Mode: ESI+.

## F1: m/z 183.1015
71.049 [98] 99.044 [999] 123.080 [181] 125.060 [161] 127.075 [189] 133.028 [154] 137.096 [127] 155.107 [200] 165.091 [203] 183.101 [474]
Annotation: Composition C10H15O3+; not identified further. Estimated probability 1.00. Elutes at 1.2 min.
Peak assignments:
- 71.049 C4H7O+ (C6H8O2 lost)
- 99.044 C5H7O2+ (C5H8O lost)
- 123.080 C8H11O+ (C2H4O2 lost)
- 125.060 C7H9O2+ (C3H6O lost)
- 127.075 C7H11O2+ (C3H4O lost)
- 137.096 C9H13O+ (CH2O2 lost)
- 155.107 C9H15O2+ (CO lost)
- 165.091 C10H13O2+ (H2O lost)
- 183.101 precursor

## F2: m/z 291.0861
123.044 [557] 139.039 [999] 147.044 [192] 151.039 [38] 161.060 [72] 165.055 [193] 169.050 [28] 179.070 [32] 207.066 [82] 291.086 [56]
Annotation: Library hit: epicatechin; C15H14O6; [M+H]+; Oc1cc(O)c2c(c1)OC(c1ccc(O)c(O)c1)C(O)C2. Could also be 3`,4,4`,5,7-Pentahydroxyflavan (Oc1cc(O)c2c(c1)OC(c1ccc(O)c(O)c1)CC2O). (Flavonoids). Elutes at 1.5 min.
Peak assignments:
- 123.044 C7H7O2+ (C8H8O4 lost)
- 139.039 C7H7O3+ (C8H8O3 lost)
- 147.044 C9H7O2+ (C6H8O4 lost)
- 151.039 C8H7O3+ (C7H8O3 lost)
- 161.060 C10H9O2+ (C5H6O4 lost)
- 165.055 C9H9O3+ (C6H6O3 lost)
- 169.050 C8H9O4+ (C7H6O2 lost)
- 179.070 C10H11O3+ (C5H4O3 lost)
- 207.066 C11H11O4+ (C4H4O2 lost)
- 291.086 precursor

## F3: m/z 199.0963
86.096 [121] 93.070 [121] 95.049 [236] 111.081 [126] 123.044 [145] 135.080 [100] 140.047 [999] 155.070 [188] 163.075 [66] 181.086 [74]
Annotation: Best formula C10H14O4 as [M+H]+; not identified further. Elutes at 1.7 min.
Peak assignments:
- 93.070 C7H9+ (C3H6O4 lost)
- 95.049 C6H7O+ (C4H8O3 lost)
- 111.081 C7H11O+ (C3H4O3 lost)
- 123.044 C7H7O2+ (C3H8O2 lost)
- 135.080 C9H11O+ (CH2O2 + H2O lost)
- 140.047 C7H8O3+•
- 155.070 C8H11O3+ (C2H4O lost)
- 163.075 C10H11O2+ (2 H2O lost)
- 181.086 C10H13O3+ (H2O lost)

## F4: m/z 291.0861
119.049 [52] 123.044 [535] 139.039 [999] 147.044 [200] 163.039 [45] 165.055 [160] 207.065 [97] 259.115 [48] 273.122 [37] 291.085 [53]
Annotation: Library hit: epicatechin; C15H14O6; [M+H]+; Oc1cc(O)c2c(c1)OC(c1ccc(O)c(O)c1)C(O)C2. The spectrum does not separate it from 3`,4,4`,5,7-Pentahydroxyflavan (Oc1cc(O)c2c(c1)OC(c1ccc(O)c(O)c1)CC2O). Elutes at 1.2 min.
Peak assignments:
- 119.049 C8H7O+ (C7H8O5 lost)
- 123.044 C7H7O2+ (C8H8O4 lost)
- 139.039 C7H7O3+ (C8H8O3 lost)
- 147.044 C9H7O2+ (C6H8O4 lost)
- 163.039 C9H7O3+ (C6H8O3 lost)
- 165.055 C9H9O3+ (C6H6O3 lost)
- 207.065 C11H11O4+ (C4H4O2 lost)
- 291.085 precursor

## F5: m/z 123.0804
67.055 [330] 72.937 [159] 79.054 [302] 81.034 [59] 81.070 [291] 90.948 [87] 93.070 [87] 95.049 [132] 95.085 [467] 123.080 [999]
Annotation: Composition C8H11O+; not identified further. Estimated probability 1.00. Elutes at 1.0 min.
Peak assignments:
- 67.055 C5H7+ (C3H4O lost)
- 79.054 C6H7+ (C2H4O lost)
- 81.034 C5H5O+ (C3H6 lost)
- 81.070 C6H9+ (C2H2O lost)
- 93.070 C7H9+ (CH2O lost)
- 95.049 C6H7O+ (C2H4 lost)
- 95.085 C7H11+ (CO lost)
- 123.080 precursor

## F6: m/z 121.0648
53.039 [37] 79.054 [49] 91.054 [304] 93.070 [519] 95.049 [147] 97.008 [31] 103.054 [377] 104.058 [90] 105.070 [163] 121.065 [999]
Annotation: Composition C8H9O+; not identified further. Likely class: Benzene and substituted derivatives. Estimated probability 1.00. Elutes at 0.7 min.
Peak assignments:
- 53.039 C4H5+ (C4H4O lost)
- 79.054 C6H7+ (C2H2O lost)
- 91.054 C7H7+ (CH2O lost)
- 93.070 C7H9+ (CO lost)
- 95.049 C6H7O+ (C2H2 lost)
- 103.054 C8H7+ (H2O lost)
- 121.065 precursor

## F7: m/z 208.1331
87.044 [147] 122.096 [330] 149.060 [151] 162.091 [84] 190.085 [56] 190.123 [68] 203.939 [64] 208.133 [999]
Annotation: Composition C12H18NO2+; not identified further. Estimated probability 0.99. Elutes at 0.8 min.
Peak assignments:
- 87.044 C4H7O2+ (C8H11N lost)
- 122.096 C8H12N+ (C4H6O2 lost)
- 149.060 C9H9O2+ (C3H9N lost)
- 162.091 C10H12NO+ (C2H6O lost)
- 190.123 C12H16NO+ (H2O lost)
- 208.133 precursor

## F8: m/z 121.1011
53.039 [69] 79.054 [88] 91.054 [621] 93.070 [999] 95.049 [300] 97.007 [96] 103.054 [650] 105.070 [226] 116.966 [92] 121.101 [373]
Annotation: Composition C9H13+; not identified further. Estimated probability 1.00. Elutes at 1.2 min.
Peak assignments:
- 53.039 C4H5+ (C5H8 lost)
- 79.054 C6H7+ (C3H6 lost)
- 91.054 C7H7+ (C2H6 lost)
- 93.070 C7H9+ (C2H4 lost)
- 105.070 C8H9+ (CH4 lost)
Candidates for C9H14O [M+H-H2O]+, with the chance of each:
- 2-methylocta-3,5,7-trien-2-ol, C=CC=CC=CC(C)(C)O (10%)
- nona-3,5,7-trien-2-ol, CC=CC=CC=CC(C)O (9%)
- 2,6-dimethylhept-5-en-3-yn-2-ol, CC(C)=CC#CC(C)(C)O (4%)
- not listed (77%)

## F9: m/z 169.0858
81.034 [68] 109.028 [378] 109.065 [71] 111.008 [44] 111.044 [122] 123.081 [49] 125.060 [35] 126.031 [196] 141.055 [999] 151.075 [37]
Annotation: Composition C9H13O3+; not identified further. Estimated probability 1.00. Elutes at 1.5 min.
Peak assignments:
- 81.034 C5H5O+ (C4H8O2 lost)
- 109.028 C6H5O2+ (C3H8O lost)
- 109.065 C7H9O+ (C2H4O2 lost)
- 111.008 C5H3O3+ (C4H10 lost)
- 111.044 C6H7O2+ (C3H6O lost)
- 123.081 C8H11O+ (CH2O2 lost)
- 126.031 C6H6O3+•
- 141.055 C7H9O3+ (C2H4 lost)

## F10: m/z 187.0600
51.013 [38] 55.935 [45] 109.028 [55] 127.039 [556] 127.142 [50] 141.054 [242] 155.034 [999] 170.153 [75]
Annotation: Likely formula C8H10O5 ([M+H]+, ion C8H11O5+). Estimated probability 0.96. Elutes at 1.7 min.
Peak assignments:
- 109.028 C6H5O2+ (C2H6O3 lost)
- 127.039 C6H7O3+ (C2H4O2 lost)
- 141.054 C7H9O3+ (CH2O2 lost)
- 155.034 C7H7O4+ (CH4O lost)
Candidates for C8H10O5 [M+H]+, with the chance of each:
- 5,6-dimethoxybenzene-1,2,4-triol, COc1c(O)cc(O)c(O)c1OC (8%)
- 3,6-dimethoxybenzene-1,2,4-triol, COc1cc(O)c(OC)c(O)c1O (in silico) (7%)
- 2,4-dimethoxybenzene-1,3,5-triol, COc1c(O)cc(O)c(OC)c1O (4%)
- 4R-Talactone B, COC(=O)CC1=C(O)C(=O)OC1C (4%)
- not listed (77%)

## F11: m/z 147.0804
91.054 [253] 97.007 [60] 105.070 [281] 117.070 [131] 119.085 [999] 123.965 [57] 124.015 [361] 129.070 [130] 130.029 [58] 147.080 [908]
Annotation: Composition C10H11O+; not identified further. Possibly formed in the source. Estimated probability 1.00. Elutes at 1.4 min.
Peak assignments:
- 91.054 C7H7+ (C3H4O lost)
- 105.070 C8H9+ (C2H2O lost)
- 117.070 C9H9+ (CH2O lost)
- 119.085 C9H11+ (CO lost)
- 129.070 C10H9+ (H2O lost)
- 147.080 precursor

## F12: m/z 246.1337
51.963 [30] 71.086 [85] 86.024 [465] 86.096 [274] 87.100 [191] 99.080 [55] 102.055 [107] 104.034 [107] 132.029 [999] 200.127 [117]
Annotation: Likely formula C11H19NO5 ([M+H]+, ion C11H20NO5+). Likely class: Carboxylic acids and derivatives. Estimated probability 0.98. Elutes at 1.6 min.
Peak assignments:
- 71.086 C5H11+ (C6H9NO5 lost)
- 86.024 C3H4NO2+ (C8H16O3 lost)
- 86.096 C5H12N+ (C6H8O5 lost)
- 99.080 C6H11O+ (C5H9NO4 lost)
- 102.055 C4H8NO2+ (C7H12O3 lost)
- 104.034 C3H6NO3+ (C8H14O2 lost)
- 132.029 C4H6NO4+ (C7H14O lost)
- 200.127 C10H18NO3+ (CH2O2 lost)
Candidates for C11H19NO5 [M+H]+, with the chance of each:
- CCCCCC(=O)CC(NCC(=O)O)C(=O)O (in silico) (20%)
- not listed (80%)

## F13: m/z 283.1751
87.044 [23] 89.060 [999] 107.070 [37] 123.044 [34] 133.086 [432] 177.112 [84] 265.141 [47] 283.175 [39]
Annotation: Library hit: Hexaethylene glycol; C12H26O7; [M+H]+; OCCOCCOCCOCCOCCOCCO. Elutes at 1.5 min.
Peak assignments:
- 87.044 C4H7O2+ (C8H20O5 lost)
- 89.060 C4H9O2+ (piece *CCOCCO)
- 133.086 C6H13O3+ (piece *CCOCCOCCO)
- 177.112 C8H17O4+ (piece *CCOCCOCCOCCO)
- 283.175 precursor

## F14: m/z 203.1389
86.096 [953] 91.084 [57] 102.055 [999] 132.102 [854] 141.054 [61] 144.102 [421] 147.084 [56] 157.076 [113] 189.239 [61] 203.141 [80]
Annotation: Likely formula C9H18N2O3 ([M+H]+, ion C9H19N2O3+). Likely class: Carboxylic acids and derivatives. Estimated probability 0.93. Elutes at 0.6 min.
Peak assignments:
- 86.096 C5H12N+ (C4H7NO3 lost)
- 102.055 C4H8NO2+ (C5H11NO lost)
- 132.102 C6H14NO2+ (C3H5NO lost)
- 144.102 C7H14NO2+ (C2H5NO lost)
- 203.141 precursor
Candidates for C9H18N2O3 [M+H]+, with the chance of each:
- Ala-Ile, CCC(C)C(NC(=O)C(C)N)C(=O)O (27%)
- Ala-Leu, CC(C)CC(NC(=O)C(C)N)C(=O)O (10%)
- H-Beta-Ala-Leu-OH, CC(C)CC(NC(=O)CCN)C(=O)O (5%)
- not listed (58%)

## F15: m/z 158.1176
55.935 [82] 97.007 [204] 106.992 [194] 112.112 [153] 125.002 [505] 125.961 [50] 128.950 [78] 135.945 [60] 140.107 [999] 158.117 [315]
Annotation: Composition C8H16NO2+; not identified further. Estimated probability 0.99. Elutes at 1.2 min.
Peak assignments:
- 112.112 C7H14N+ (CH2O2 lost)
- 140.107 C8H14NO+ (H2O lost)
- 158.117 precursor

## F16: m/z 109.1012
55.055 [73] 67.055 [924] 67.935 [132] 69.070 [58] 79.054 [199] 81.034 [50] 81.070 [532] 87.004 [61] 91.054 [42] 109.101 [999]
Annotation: Composition C8H13+; not identified further. Estimated probability 1.00. Elutes at 1.0 min.
Peak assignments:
- 55.055 C4H7+ (C4H6 lost)
- 67.055 C5H7+ (C3H6 lost)
- 69.070 C5H9+ (C3H4 lost)
- 79.054 C6H7+ (C2H6 lost)
- 81.070 C6H9+ (C2H4 lost)
- 109.101 precursor

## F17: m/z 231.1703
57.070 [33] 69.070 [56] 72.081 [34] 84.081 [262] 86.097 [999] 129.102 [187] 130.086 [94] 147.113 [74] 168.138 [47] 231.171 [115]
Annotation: Likely formula C11H22N2O3 ([M+H]+, ion C11H23N2O3+). Likely class: Carboxylic acids and derivatives. Estimated probability 0.99. Elutes at 0.6 min.
Peak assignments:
- 69.070 C5H9+ (C6H14N2O3 lost)
- 84.081 C5H10N+ (C6H13NO3 lost)
- 86.097 C5H12N+ (C6H11NO3 lost)
- 129.102 C6H13N2O+ (C5H10O2 lost)
- 130.086 C6H12NO2+ (C5H11NO lost)
- 147.113 C6H15N2O2+ (C5H8O lost)
- 168.138 C10H18NO+ (CH5NO2 lost)
- 231.171 precursor

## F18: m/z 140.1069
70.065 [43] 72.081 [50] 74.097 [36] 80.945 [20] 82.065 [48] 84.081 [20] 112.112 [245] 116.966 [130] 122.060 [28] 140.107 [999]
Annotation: Composition C8H14NO+; not identified further. Estimated probability 0.99. Elutes at 0.9 min.
Peak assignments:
- 70.065 C4H8N+ (C4H6O lost)
- 72.081 C4H10N+ (C4H4O lost)
- 74.097 C4H12N+ (C4H2O lost)
- 82.065 C5H8N+ (C3H6O lost)
- 84.081 C5H10N+ (C3H4O lost)
- 112.112 C7H14N+ (CO lost)
- 140.107 precursor

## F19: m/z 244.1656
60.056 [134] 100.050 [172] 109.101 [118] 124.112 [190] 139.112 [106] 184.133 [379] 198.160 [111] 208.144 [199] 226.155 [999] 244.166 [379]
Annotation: Likely formula C11H21N3O3 ([M+H]+, ion C11H22N3O3+). Estimated probability 0.94. Elutes at 1.1 min.
Peak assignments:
- 100.050 C3H6N3O+ (C8H16O2 lost)
- 109.101 C8H13+ (C3H9N3O3 lost)
- 124.112 C8H14N+ (C3H8N2O3 lost)
- 139.112 C9H15O+ (C2H7N3O2 lost)
- 184.133 C10H18NO2+ (CH4N2O lost)
- 198.160 C10H20N3O+ (CH2O2 lost)
- 208.144 C11H18N3O+ (2 H2O lost)
- 226.155 C11H20N3O2+ (H2O lost)
- 244.166 precursor
Candidates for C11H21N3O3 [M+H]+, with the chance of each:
- CC(C)(O)CCCC(C(=O)O)C1CNC(=N)N1 (10%)
- N=C(N)NC(=O)CCCCCCCCC(=O)O (in silico) (6%)
- not listed (84%)

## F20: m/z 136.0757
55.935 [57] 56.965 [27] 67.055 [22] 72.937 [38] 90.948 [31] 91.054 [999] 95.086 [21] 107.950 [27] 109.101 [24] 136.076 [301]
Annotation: Composition C8H10NO+; not identified further. Likely class: Benzene and substituted derivatives. Estimated probability 0.99. Elutes at 1.6 min.
Peak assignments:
- 91.054 C7H7+ (CH3NO lost)
- 136.076 precursor

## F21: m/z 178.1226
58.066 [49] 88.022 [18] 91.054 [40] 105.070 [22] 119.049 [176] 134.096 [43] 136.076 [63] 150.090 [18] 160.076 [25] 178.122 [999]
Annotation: Composition C11H16NO+; not identified further. Estimated probability 1.00. Elutes at 1.0 min.
Peak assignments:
- 58.066 C3H8N+ (C8H8O lost)
- 91.054 C7H7+ (C4H9NO lost)
- 105.070 C8H9+ (C3H7NO lost)
- 119.049 C8H7O+ (C3H9N lost)
- 134.096 C9H12N+ (C2H4O lost)
- 136.076 C8H10NO+ (C3H6 lost)
- 178.122 precursor
Candidates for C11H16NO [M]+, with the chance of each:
- (3-formylphenyl)methyl-trimethylazanium, C[N+](C)(C)Cc1cccc(C=O)c1 (34%)
- (2-formylphenyl)methyl-trimethylazanium, C[N+](C)(C)Cc1ccccc1C=O (27%)
- trimethyl(phenacyl)azanium, C[N+](C)(C)CC(=O)c1ccccc1 (16%)
- (4-formylphenyl)methyl-trimethylazanium, C[N+](C)(C)Cc1ccc(C=O)cc1 (4%)
- not listed (19%)

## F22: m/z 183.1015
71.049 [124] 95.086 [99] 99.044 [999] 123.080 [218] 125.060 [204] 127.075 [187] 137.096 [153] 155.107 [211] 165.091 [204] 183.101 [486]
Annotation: Likely formula C10H14O3 ([M+H]+, ion C10H15O3+). Estimated probability 0.81. Elutes at 1.6 min.
Peak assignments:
- 71.049 C4H7O+ (C6H8O2 lost)
- 95.086 C7H11+ (C3H4O3 lost)
- 99.044 C5H7O2+ (C5H8O lost)
- 123.080 C8H11O+ (C2H4O2 lost)
- 125.060 C7H9O2+ (C3H6O lost)
- 127.075 C7H11O2+ (C3H4O lost)
- 137.096 C9H13O+ (CH2O2 lost)
- 155.107 C9H15O2+ (CO lost)
- 165.091 C10H13O2+ (H2O lost)
- 183.101 precursor

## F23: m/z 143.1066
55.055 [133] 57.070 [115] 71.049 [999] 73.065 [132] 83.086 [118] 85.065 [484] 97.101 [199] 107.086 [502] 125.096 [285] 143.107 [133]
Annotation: Composition C8H15O2+; not identified further. Estimated probability 1.00. Elutes at 0.8 min.
Peak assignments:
- 55.055 C4H7+ (C4H8O2 lost)
- 57.070 C4H9+ (C4H6O2 lost)
- 71.049 C4H7O+ (C4H8O lost)
- 73.065 C4H9O+ (C4H6O lost)
- 83.086 C6H11+ (C2H4O2 lost)
- 85.065 C5H9O+ (C3H6O lost)
- 97.101 C7H13+ (CH2O2 lost)
- 107.086 C8H11+ (2 H2O lost)
- 125.096 C8H13O+ (H2O lost)
- 143.107 precursor

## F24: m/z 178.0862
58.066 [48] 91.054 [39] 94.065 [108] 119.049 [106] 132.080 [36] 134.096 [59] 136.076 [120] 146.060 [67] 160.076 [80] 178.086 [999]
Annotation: Composition C10H12NO2+; not identified further. Estimated probability 0.99. Elutes at 0.7 min.
Peak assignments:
- 58.066 C3H8N+ (C7H4O2 lost)
- 91.054 C7H7+ (C3H5NO2 lost)
- 94.065 C6H8N+ (C4H4O2 lost)
- 119.049 C8H7O+ (C2H5NO lost)
- 132.080 C9H10N+ (CH2O2 lost)
- 134.096 C9H12N+ (CO2 lost)
- 136.076 C8H10NO+ (C2H2O lost)
- 146.060 C9H8NO+ (CH4O lost)
- 160.076 C10H10NO+ (H2O lost)
- 178.086 precursor
Candidates, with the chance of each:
- 3-(methoxymethyl)-1H-indol-5-ol, COCc1c[nH]c2ccc(O)cc12 as [M+H]+ (34%)
- N-Acetyldopamine, CC(=O)NCCc1ccc(O)c(O)c1 as [M+H-H2O]+ (9%)
- not listed (57%)

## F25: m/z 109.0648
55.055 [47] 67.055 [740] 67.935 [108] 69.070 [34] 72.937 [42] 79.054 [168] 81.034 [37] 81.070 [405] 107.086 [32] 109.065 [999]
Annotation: Composition C7H9O+; not identified further. Estimated probability 1.00. Elutes at 1.1 min.
Peak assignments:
- 55.055 C4H7+ (C3H2O lost)
- 67.055 C5H7+ (C2H2O lost)
- 79.054 C6H7+ (CH2O lost)
- 81.034 C5H5O+ (C2H4 lost)
- 81.070 C6H9+ (CO lost)
- 109.065 precursor

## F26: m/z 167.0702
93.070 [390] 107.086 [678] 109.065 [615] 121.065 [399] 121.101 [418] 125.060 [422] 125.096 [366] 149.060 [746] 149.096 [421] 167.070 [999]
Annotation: The ion is best explained as C9H11O3+. Elutes at 1.0 min.
Peak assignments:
- 93.070 C7H9+ (C2H2O3 lost)
- 109.065 C7H9O+ (C2H2O2 lost)
- 121.065 C8H9O+ (CH2O2 lost)
- 125.060 C7H9O2+ (C2H2O lost)
- 149.060 C9H9O2+ (H2O lost)
- 167.070 precursor

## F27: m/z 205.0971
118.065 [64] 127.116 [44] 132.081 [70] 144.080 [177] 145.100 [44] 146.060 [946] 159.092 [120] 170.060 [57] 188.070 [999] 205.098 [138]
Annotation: [M+H]+, C11H12N2O2, NC(Cc1c[nH]c2ccccc12)C(=O)O, Tryptophan [level 2] Alternative with the same formula: O=C(O)CNCc1c[nH]c2ccccc12. Elutes at 0.8 min.
Peak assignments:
- 118.065 C8H8N+ (C3H5NO2 lost)
- 132.081 C9H10N+ (C2H3NO2 lost)
- 144.080 C10H10N+ (CH3NO2 lost)
- 146.060 C9H8NO+ (C2H5NO lost)
- 159.092 C10H11N2+ (CH2O2 lost)
- 170.060 C11H8NO+ (H2O + NH3 lost)
- 188.070 C11H10NO2+ (NH3 lost)
- 205.098 precursor

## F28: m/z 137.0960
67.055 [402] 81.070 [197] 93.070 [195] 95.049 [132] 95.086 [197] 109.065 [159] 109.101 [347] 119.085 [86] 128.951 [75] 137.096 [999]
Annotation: Composition C9H13O+; not identified further. Estimated probability 1.00. Elutes at 1.4 min.
Peak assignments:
- 67.055 C5H7+ (C4H6O lost)
- 81.070 C6H9+ (C3H4O lost)
- 93.070 C7H9+ (C2H4O lost)
- 95.049 C6H7O+ (C3H6 lost)
- 95.086 C7H11+ (C2H2O lost)
- 109.065 C7H9O+ (C2H4 lost)
- 109.101 C8H13+ (CO lost)
- 119.085 C9H11+ (H2O lost)
- 137.096 precursor

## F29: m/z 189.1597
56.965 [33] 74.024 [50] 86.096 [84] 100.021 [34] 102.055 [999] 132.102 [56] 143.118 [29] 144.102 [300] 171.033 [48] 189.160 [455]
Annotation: Composition C9H21N2O2+; not identified further. Estimated probability 1.00. Elutes at 0.7 min.
Peak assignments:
- 74.024 C2H4NO2+ (C7H17N lost)
- 86.096 C5H12N+ (C4H9NO2 lost)
- 102.055 C4H8NO2+ (C5H13N lost)
- 132.102 C6H14NO2+ (C3H7N lost)
- 144.102 C7H14NO2+ (C2H7N lost)
- 189.160 precursor

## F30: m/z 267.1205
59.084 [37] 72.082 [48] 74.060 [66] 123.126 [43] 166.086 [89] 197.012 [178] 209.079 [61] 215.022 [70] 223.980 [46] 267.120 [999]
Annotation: Not annotated. Elutes at 1.1 min.

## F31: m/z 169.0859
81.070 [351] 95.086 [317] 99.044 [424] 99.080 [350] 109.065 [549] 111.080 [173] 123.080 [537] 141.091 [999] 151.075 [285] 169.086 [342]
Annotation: Composition C9H13O3+; not identified further. Estimated probability 1.00. Elutes at 0.7 min.
Peak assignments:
- 81.070 C6H9+ (C3H4O3 lost)
- 95.086 C7H11+ (C2H2O3 lost)
- 99.044 C5H7O2+ (C4H6O lost)
- 99.080 C6H11O+ (C3H2O2 lost)
- 109.065 C7H9O+ (C2H4O2 lost)
- 111.080 C7H11O+ (C2H2O2 lost)
- 123.080 C8H11O+ (CH2O2 lost)
- 141.091 C8H13O2+ (CO lost)
- 151.075 C9H11O2+ (H2O lost)
- 169.086 precursor
Candidates, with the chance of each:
- 4,7-dioxononanoic acid, CCC(=O)CCC(=O)CCC(=O)O as [M+H-H2O]+ (7%)
- Epoxyoxophorone, CC1(C)CC(=O)C2OC2(C)C1=O as [M+H]+ (4%)
- not listed (89%)

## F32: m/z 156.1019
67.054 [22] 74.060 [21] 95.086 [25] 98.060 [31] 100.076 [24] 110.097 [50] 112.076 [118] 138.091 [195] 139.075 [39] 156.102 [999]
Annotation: Composition C8H14NO2+; not identified further. Estimated probability 0.99. Elutes at 0.8 min.
Peak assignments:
- 67.054 C5H7+ (C3H7NO2 lost)
- 74.060 C3H8NO+ (C5H6O lost)
- 95.086 C7H11+ (CH3NO2 lost)
- 98.060 C5H8NO+ (C3H6O lost)
- 100.076 C5H10NO+ (C3H4O lost)
- 110.097 C7H12N+ (CH2O2 lost)
- 112.076 C6H10NO+ (C2H4O lost)
- 138.091 C8H12NO+ (H2O lost)
- 139.075 C8H11O2+ (NH3 lost)
- 156.102 precursor

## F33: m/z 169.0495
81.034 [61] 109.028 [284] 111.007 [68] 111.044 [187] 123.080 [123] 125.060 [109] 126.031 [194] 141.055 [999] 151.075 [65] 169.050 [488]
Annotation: Composition C8H9O4+; not identified further. Estimated probability 1.00. Elutes at 1.4 min.
Peak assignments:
- 81.034 C5H5O+ (C3H4O3 lost)
- 109.028 C6H5O2+ (C2H4O2 lost)
- 111.007 C5H3O3+ (C3H6O lost)
- 111.044 C6H7O2+ (C2H2O2 lost)
- 125.060 C7H9O2+ (CO2 lost)
- 126.031 C6H6O3+•
- 141.055 C7H9O3+ (CO lost)
- 169.050 precursor

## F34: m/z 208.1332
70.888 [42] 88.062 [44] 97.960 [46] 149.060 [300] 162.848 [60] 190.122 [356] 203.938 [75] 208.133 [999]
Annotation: Composition C12H18NO2+; not identified further. Estimated probability 0.97. Elutes at 1.2 min.
Peak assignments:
- 149.060 C9H9O2+ (C3H9N lost)
- 190.122 C12H16NO+ (H2O lost)
- 208.133 precursor

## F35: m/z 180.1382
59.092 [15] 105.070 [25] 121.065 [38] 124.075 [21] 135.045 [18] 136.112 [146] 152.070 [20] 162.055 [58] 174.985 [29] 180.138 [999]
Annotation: Composition C11H18NO+; not identified further. Estimated probability 1.00. Elutes at 1.0 min.
Peak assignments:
- 105.070 C8H9+ (C3H9NO lost)
- 121.065 C8H9O+ (C3H9N lost)
- 124.075 C7H10NO+ (C4H8 lost)
- 136.112 C9H14N+ (C2H4O lost)
- 180.138 precursor

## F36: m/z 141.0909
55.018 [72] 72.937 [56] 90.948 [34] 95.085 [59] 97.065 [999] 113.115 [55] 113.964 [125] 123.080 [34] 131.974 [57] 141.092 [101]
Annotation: Composition C8H13O2+; not identified further. Estimated probability 1.00. Elutes at 1.0 min.
Peak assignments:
- 55.018 C3H3O+ (C5H10O lost)
- 95.085 C7H11+ (CH2O2 lost)
- 97.065 C6H9O+ (C2H4O lost)
- 141.092 precursor
Candidates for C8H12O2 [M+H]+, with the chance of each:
- ethenyl hex-2-enoate, C=COC(=O)C=CCCC (23%)
- 6-ethenoxyhex-1-en-3-one, C=COCCCC(=O)C=C (7%)
- CCCC=CC(=O)CC=O (in silico) (5%)
- 5-oxooct-6-enal, CC=CC(=O)CCCC=O (4%)
- ethenyl 4-methylpent-2-enoate, C=COC(=O)C=CC(C)C (4%)
- not listed (57%)

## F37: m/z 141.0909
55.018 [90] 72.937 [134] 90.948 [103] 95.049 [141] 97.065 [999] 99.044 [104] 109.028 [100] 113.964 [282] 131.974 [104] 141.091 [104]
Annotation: Composition C8H13O2+; not identified further. Estimated probability 0.99. Elutes at 0.6 min.
Peak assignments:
- 55.018 C3H3O+ (C5H10O lost)
- 95.049 C6H7O+ (C2H6O lost)
- 97.065 C6H9O+ (C2H4O lost)
- 99.044 C5H7O2+ (C3H6 lost)
- 141.091 precursor

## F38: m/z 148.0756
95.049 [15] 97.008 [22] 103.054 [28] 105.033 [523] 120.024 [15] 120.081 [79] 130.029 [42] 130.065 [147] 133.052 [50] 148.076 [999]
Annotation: Likely formula C9H9NO ([M+H]+, ion C9H10NO+). Likely class: Indoles and derivatives. Estimated probability 0.91. Elutes at 1.0 min.
Peak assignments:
- 103.054 C8H7+ (CH3NO lost)
- 105.033 C7H5O+ (C2H5N lost)
- 120.081 C8H10N+ (CO lost)
- 130.065 C9H8N+ (H2O lost)
- 148.076 precursor
Candidates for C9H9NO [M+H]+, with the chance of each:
- 3-methyl-1H-indol-2-ol, Cc1c(O)[nH]c2ccccc12 (20%)
- not listed (80%)

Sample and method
Source given for the study: environmental samples
Mass spectrometer: Q Exactive
Preparation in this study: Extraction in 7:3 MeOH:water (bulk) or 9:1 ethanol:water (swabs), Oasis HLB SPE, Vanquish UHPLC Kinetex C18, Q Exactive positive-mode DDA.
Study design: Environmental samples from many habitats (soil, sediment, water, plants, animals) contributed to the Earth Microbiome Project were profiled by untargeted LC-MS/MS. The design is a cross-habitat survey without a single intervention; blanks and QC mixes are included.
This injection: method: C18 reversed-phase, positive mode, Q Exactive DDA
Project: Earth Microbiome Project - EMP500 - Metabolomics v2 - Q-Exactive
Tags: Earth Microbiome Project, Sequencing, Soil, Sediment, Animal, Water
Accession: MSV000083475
